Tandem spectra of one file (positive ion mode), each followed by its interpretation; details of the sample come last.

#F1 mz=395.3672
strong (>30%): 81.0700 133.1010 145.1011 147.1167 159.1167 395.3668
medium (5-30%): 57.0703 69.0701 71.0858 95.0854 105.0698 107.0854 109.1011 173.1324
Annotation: Ion formula C29H47+; adduct and structure open. Likely class: Steroids and steroid derivatives. RT 456 s.
Annotated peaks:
m/z 395.3668 C29H47+ precursor
m/z 173.1324 C13H17+
m/z 159.1167 C12H15+
m/z 147.1167 C11H15+
m/z 145.1011 C11H13+
m/z 133.1010 C10H13+
m/z 109.1011 C8H13+
m/z 107.0854 C8H11+
m/z 105.0698 C8H9+
m/z 95.0854 C7H11+
m/z 81.0700 C6H9+
m/z 71.0858 C5H11+
m/z 69.0701 C5H9+
m/z 57.0703 C4H9+

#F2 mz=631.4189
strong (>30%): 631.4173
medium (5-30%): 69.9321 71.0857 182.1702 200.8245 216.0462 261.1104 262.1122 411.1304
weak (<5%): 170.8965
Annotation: Not annotated. RT 454 s.

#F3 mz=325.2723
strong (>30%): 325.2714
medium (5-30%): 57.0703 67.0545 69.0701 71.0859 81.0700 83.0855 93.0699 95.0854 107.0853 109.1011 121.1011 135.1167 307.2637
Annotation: Not annotated. RT 451 s.

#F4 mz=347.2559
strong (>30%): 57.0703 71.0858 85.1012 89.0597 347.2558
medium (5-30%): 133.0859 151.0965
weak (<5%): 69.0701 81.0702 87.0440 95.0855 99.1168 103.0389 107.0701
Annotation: Ion formula C20H36NaO3+; adduct and structure open. Another ion of the same compound would help confirm this. RT 453 s.
Annotated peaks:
m/z 347.2558 C20H36NaO3+ precursor
m/z 107.0701 C4H11O3+
m/z 95.0855 C7H11+
m/z 87.0440 C4H7O2+
m/z 85.1012 C6H13+
m/z 71.0858 C5H11+
m/z 69.0701 C5H9+
m/z 57.0703 C4H9+

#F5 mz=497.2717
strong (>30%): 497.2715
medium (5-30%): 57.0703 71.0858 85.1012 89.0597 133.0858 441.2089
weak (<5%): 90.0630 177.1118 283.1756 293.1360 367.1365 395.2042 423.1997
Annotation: Ion C24H42NaO9+, likely [M+Na]+ of C24H42O9; structure open. RT 452 s.
Annotated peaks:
m/z 497.2715 C24H42NaO9+ precursor
m/z 441.2089 C20H34NaO9+
m/z 423.1997 C20H32NaO8+
m/z 395.2042 C19H32NaO7+
m/z 367.1365 C16H24NaO8+
m/z 293.1360 C14H22NaO5+
m/z 283.1756 C12H27O7+
m/z 177.1118 C8H17O4+
m/z 133.0858 C6H13O3+
m/z 89.0597 C4H9O2+
m/z 85.1012 C6H13+
m/z 71.0858 C5H11+
m/z 57.0703 C4H9+

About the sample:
Acquired on: Q Exactive
This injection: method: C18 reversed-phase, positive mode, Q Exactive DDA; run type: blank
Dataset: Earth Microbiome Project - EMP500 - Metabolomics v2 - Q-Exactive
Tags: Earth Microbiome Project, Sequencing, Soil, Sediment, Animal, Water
